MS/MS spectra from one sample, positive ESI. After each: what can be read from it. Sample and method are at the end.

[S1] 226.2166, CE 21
strong (>30%): 226.2167 [C14H28NO+ precursor]
medium (5-30%): 82.9293 86.0965 [C5H12N+] 90.9767 126.1280 [C8H16N+] 154.1591 [C10H20N+ loss of C4H8O] 158.0615
Composition C14H28NO+; not identified further. Observed at 4.3 min.

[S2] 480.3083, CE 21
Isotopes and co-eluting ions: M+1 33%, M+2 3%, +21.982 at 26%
strong (>30%): 339.2893 [C21H39O3+] 480.3077 [C23H47NO7P+ precursor]
medium (5-30%): 462.2975 [C23H45NO6P+ loss of H2O]
weak (<5%): 62.0600 [C2H8NO+] 340.2929 419.2549
Lipid: LPE 18:1 (C23H46NO7P, [M+H]+). Observed at 4.7 min.

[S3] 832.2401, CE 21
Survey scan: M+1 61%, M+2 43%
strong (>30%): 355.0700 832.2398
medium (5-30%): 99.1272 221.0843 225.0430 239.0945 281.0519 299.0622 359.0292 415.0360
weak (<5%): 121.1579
Unknown. Observed at 4.2 min.

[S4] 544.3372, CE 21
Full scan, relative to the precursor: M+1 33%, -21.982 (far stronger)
strong (>30%): 485.2637 [C23H43NaO7P+ loss of C3H9N] 544.3371 [C26H52NNaO7P+ precursor]
medium (5-30%): 104.1069 [C5H14NO+] 146.9819 [C2H5NaO4P+] 339.2894 [C21H39O3+]
weak (<5%): 80.0475 86.0965 [C5H12N+] 162.0770 [C6H12NO4+] 184.0737
C26H52NNaO7P+; most likely C26H52NO7P as [M+Na]+. No structure assigned. Observed at 4.7 min.

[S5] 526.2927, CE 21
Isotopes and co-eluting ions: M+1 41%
strong (>30%): 385.2737 [C25H37O3+] 526.2931 [C27H45NO7P+ precursor]
medium (5-30%): 59.9893 78.9614 89.0595 133.0860 303.7881 327.2017 437.9813 509.9700
lysophosphatidylethanolamine; LPE 22:6; C27H44NO7P; [M+H]+. Observed at 4.3 min.

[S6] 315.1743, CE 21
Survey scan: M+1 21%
strong (>30%): 117.0698 [C9H9+]
medium (5-30%): 91.0543 [C7H7+] 315.1749 [C23H23O+ precursor]
weak (<5%): 193.1010 203.0851 [C16H11+]
Ion formula probably C23H23O+. Observed at 4.5 min.

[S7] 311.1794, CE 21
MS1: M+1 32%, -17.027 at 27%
strong (>30%): 91.0542 [C7H7+] 105.0697 [C8H9+] 311.1800 [C24H23+ precursor]
medium (5-30%): 79.8976 89.0314 143.0853 [C11H11+] 167.0856 [C13H11+] 181.1010 [C14H13+] 193.1016 [C15H13+] 205.1010 [C16H13+] 207.1166 [C16H15+] 219.1167 [C17H15+ loss of C7H8] 233.1327 [C18H17+ loss of C6H6] 237.1125
Formula only (level 4): ion C24H23+; adduct uncertain. Observed at 4.4 min.

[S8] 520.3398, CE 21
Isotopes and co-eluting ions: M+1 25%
strong (>30%): 184.0734 [C5H15NO4P+] 520.3389 [C26H51NO7P+ precursor]
medium (5-30%): 59.0491 [C3H7O+] 98.0029 104.1070 [C5H14NO+] 117.8497 133.0859 440.4891 463.8127 502.3267 503.3055
weak (<5%): 93.9396 428.1651
[M+H]+ of LPC 18:2, C26H50NO7P (rule-based lipid annotation). Observed at 4.3 min.

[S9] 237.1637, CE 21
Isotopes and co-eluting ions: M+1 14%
strong (>30%): 131.0855 [C10H11+] 237.1636 [C18H21+ precursor]
weak (<5%): 50.0309 57.0221 107.0857 [C8H11+] 131.9513 159.0371 218.9263 219.2110 222.1397
Composition C18H21+; not identified further. Observed at 3.8 min.
Chance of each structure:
- 1,1-bis(3,5-dimethylphenyl)ethanol, Cc1cc(C)cc(C(C)(O)c2cc(C)cc(C)c2)c1 as [M+H-H2O]+ 8%
- 4-[1-(3,4-dimethylphenyl)ethenyl]-1,2-dimethylbenzene, C=C(c1ccc(C)c(C)c1)c1ccc(C)c(C)c1 as [M+H]+ 5%
- 1-[1-(3,5-dimethylphenyl)ethenyl]-3,5-dimethylbenzene, C=C(c1cc(C)cc(C)c1)c1cc(C)cc(C)c1 as [M+H]+ 4%
- 1,1-bis(2,5-dimethylphenyl)ethanol, Cc1ccc(C)c(C(C)(O)c2cc(C)ccc2C)c1 as [M+H-H2O]+ 3%
- other 80%

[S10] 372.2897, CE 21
strong (>30%): 372.2896 [C24H38NO2+ precursor]
medium (5-30%): 62.0601 [C2H8NO+] 88.0757 [C4H10NO+] 129.0546 157.9233 200.1743 249.9680 286.0085 294.9698 311.2370 [C22H31O+ loss of C2H7NO] 313.0835 337.0425 356.0707 357.0687
Level 3: NAE 22:6 | C24H37NO2 | [M+H]+. The chain is known only by its carbons and double bonds. Observed at 4.7 min.

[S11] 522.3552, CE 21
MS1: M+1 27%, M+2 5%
strong (>30%): 184.0733 [C5H15NO4P+] 522.3553 [C26H53NO7P+ precursor]
medium (5-30%): 104.1070 [C5H14NO+]
weak (<5%): 504.3447
[M+H]+ of LPC 18:1, C26H52NO7P (rule-based lipid annotation). Observed at 4.6 min.

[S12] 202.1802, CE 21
strong (>30%): 170.1541 [C10H20NO+ loss of CH4O] 184.1698 [C11H22NO+ loss of H2O] 202.1802 [C11H24NO2+ precursor]
medium (5-30%): 112.1118 [C7H14N+ loss of C4H10O2] 129.0229 160.0025 178.0384 200.0627
C11H24NO2+; most likely C11H23NO2 as [M+H]+. No structure assigned. Observed at 4.2 min.
Chance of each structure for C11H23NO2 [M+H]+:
- 11-aminoundecanoicacid, NCCCCCCCCCCC(=O)O 11%
- other 89%

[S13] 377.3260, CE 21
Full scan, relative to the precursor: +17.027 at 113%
strong (>30%): 195.1229 [C8H19O5+] 377.3265 [C21H45O5+ precursor]
medium (5-30%): 57.0700 [C4H9+] 71.0857 [C5H11+] 89.0597 104.1273 133.0856
Composition C21H45O5+; not identified further. Observed at 4.6 min.

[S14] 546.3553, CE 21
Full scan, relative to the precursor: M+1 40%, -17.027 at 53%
strong (>30%): 184.0733 [C5H15NO4P+] 546.3545 [C28H53NO7P+ precursor]
weak (<5%): 104.1070 109.0629 189.0591 229.0798 252.1102 331.8331 386.4597 424.9738 442.3185 528.3440
[M+H]+ of LPC 20:3, C28H52NO7P (rule-based lipid annotation). Observed at 4.5 min.

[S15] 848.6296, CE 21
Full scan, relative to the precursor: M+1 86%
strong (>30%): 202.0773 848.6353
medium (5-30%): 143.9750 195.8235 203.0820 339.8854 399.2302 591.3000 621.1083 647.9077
Unassigned. Observed at 3.2 min.

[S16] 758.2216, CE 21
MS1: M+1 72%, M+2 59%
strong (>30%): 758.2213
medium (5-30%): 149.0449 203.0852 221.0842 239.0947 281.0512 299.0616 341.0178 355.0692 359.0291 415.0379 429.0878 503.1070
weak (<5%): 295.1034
No confident match or formula. Observed at 2.8 min.

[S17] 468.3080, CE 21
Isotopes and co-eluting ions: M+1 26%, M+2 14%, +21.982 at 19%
strong (>30%): 184.0733 [C5H15NO4P+] 203.0849 468.3077 [C22H47NO7P+ precursor]
medium (5-30%): 104.1070 [C5H14NO+] 127.1217 136.8258 277.0807 318.7928 408.7858 450.2977 [C22H45NO6P+ loss of H2O]
LPC 14:0, C22H46NO7P, [M+H]+; lysophosphatidylcholine by its class-specific fragments. Branching and the place of the chain on the backbone are not determined. Observed at 3.3 min.

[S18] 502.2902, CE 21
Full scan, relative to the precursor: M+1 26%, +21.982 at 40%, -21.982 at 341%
strong (>30%): 459.2480 [C21H41NaO7P+ loss of C2H5N] 502.2898 [C23H46NNaO7P+ precursor]
medium (5-30%): 88.1120 120.9660 164.0082 [C2H8NNaO4P+] 339.2897 [C21H39O3+] 361.2726 441.2376 [C21H39NaO6P+ loss of C2H7NO]
weak (<5%): 102.1273 112.9603 132.1313 192.8495 456.6613 458.1069
Level 3: C23H46NO7P | [M+Na]+ | LPE 18:1 or isomer. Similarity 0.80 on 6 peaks. Observed at 4.7 min.

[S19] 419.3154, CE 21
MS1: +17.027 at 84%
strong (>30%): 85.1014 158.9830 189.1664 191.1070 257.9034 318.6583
Unassigned. Observed at 3.6 min.

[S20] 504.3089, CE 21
strong (>30%): 363.2891 [C23H39O3+] 504.3072 [C25H47NO7P+ precursor]
medium (5-30%): 102.1278 [C6H16N+] 205.1954 [C15H25+] 252.7388 271.2417 [C20H31+] 364.2921
weak (<5%): 91.9657 315.2397
LPE 20:3, C25H46NO7P, [M+H]+; lysophosphatidylethanolamine by its class-specific fragments. Observed at 4.5 min.

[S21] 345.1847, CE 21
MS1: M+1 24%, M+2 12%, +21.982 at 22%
strong (>30%): 131.0854 [C10H11+] 203.0855 [C16H11+] 251.1424 [C18H19O+ loss of C6H6O] 345.1843 [C24H25O2+ precursor]
medium (5-30%): 105.0335 [C7H5O+] 145.0652 [C10H9O+] 189.1318 194.9899 206.2004 209.0970 [C15H13O+] 223.1119 [C16H15O+] 233.1321 [C18H17+] 293.6784 327.1757
Ion formula probably C24H25O2+. Observed at 3.4 min.

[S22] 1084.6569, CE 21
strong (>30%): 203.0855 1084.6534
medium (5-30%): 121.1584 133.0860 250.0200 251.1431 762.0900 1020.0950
Unassigned. Observed at 4.6 min.

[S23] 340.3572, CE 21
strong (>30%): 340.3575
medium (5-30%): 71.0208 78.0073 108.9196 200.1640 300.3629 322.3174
No confident match or formula. Observed at 3.6 min.

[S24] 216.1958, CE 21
strong (>30%): 184.1697 [C11H22NO+ loss of CH4O] 198.1855 [C12H24NO+ loss of H2O] 216.1956 [C12H26NO2+ precursor]
medium (5-30%): 76.8772 168.9995
Composition C12H26NO2+; not identified further. Observed at 4.1 min.

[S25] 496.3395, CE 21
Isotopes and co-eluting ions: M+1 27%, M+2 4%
strong (>30%): 184.0733 [C5H15NO4P+] 496.3393 [C24H51NO7P+ precursor]
medium (5-30%): 104.1069 [C5H14NO+] 478.3288 [C24H49NO6P+ loss of H2O]
weak (<5%): 86.0964 258.1100 313.2743
Lipid: LPC 16:0 (C24H50NO7P, [M+H]+). The spectrum gives chain length, not branching or attachment site. Observed at 4.6 min.

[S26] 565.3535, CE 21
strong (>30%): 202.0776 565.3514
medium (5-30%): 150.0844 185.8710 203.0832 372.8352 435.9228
No confident match or formula. Observed at 3.2 min.

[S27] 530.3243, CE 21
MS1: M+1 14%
strong (>30%): 389.3050 [C25H41O3+] 530.3241 [C27H49NO7P+ precursor]
weak (<5%): 73.0862 94.0907 105.0701 [C8H9+] 109.0050 216.1950 222.0837 323.3161 355.9660 361.1385 467.6889 495.2564
Fragments are those of a lysophosphatidylethanolamine. Mass fits LPE 22:4, C27H48NO7P, as [M+H]+. Observed at 4.7 min.

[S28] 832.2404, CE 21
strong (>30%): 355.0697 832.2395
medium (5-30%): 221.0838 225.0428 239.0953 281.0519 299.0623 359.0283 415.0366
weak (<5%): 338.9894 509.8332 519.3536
No confident match or formula. Observed at 3.0 min.

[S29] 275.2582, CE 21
strong (>30%): 89.0597 107.0701 [C4H11O3+] 275.2585 [C16H35O3+ precursor]
medium (5-30%): 57.0699 [C4H9+] 71.0854 [C5H11+] 89.8612 124.1366 139.0795 180.7880 234.1847
C16H35O3+; most likely C16H34O3 as [M+H]+. No structure assigned. Class: Organooxygen compounds. Observed at 4.7 min.
Chance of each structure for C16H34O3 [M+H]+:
- 2-(2-dodecoxyethoxy)ethanol, CCCCCCCCCCCCOCCOCCO 48%
- other 52%

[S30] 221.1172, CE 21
strong (>30%): 221.1172 [C13H17O3+ precursor]
medium (5-30%): 90.9766 161.0967 [C11H13O+ loss of C2H4O2] 165.0550 [C9H9O3+ loss of C4H8]
weak (<5%): 154.1748 173.2003
Composition C13H17O3+; not identified further. Observed at 4.3 min.
Chance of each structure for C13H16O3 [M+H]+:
- COC(=O)C1CCc2cccc(OC)c2C1 11%
- COC(=O)C1CCc2c(cccc2OC)C1 4%
- other 85%

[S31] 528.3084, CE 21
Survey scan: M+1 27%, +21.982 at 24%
strong (>30%): 387.2893 [C25H39O3+] 528.3065 [C27H47NO7P+ precursor]
medium (5-30%): 76.9524 77.8949 101.8682 113.0490 202.0900 286.1811 [C18H24NO2+] 292.0956 295.8131 388.2912
Level 3: LPE 22:5 | C27H46NO7P | [M+H]+. Observed at 4.5 min.

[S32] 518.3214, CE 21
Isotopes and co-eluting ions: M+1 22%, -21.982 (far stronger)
strong (>30%): 104.1070 [C5H14NO+] 459.2477 [C21H41NaO7P+ loss of C3H9N] 518.3214 [C24H50NNaO7P+ precursor]
medium (5-30%): 86.0965 [C5H12N+]
weak (<5%): 146.9817 [C2H5NaO4P+] 345.1121 391.9283 457.4463
Composition C24H50NNaO7P+; not identified further. Observed at 4.6 min.

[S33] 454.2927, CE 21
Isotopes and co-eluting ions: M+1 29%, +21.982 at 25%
strong (>30%): 313.2736 [C19H37O3+] 454.2920 [C21H45NO7P+ precursor]
medium (5-30%): 57.0541 62.0601 [C2H8NO+] 167.9515 203.0858 282.2777 436.2821 [C21H43NO6P+ loss of H2O] 438.2719
[M+H]+ of LPE 16:0, C21H44NO7P (rule-based lipid annotation). The spectrum gives chain length, not branching or attachment site. Observed at 4.7 min.

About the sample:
Source: Homo sapiens; human cytomegalovirus
MS platform: Thermo Orbitrap Exploris 240
Dose: 100 ug/mL
Time: 72 hours post infection
Material: cultured primary fibroblast cells
Method: positive mode, reversed phase C18
Treatment: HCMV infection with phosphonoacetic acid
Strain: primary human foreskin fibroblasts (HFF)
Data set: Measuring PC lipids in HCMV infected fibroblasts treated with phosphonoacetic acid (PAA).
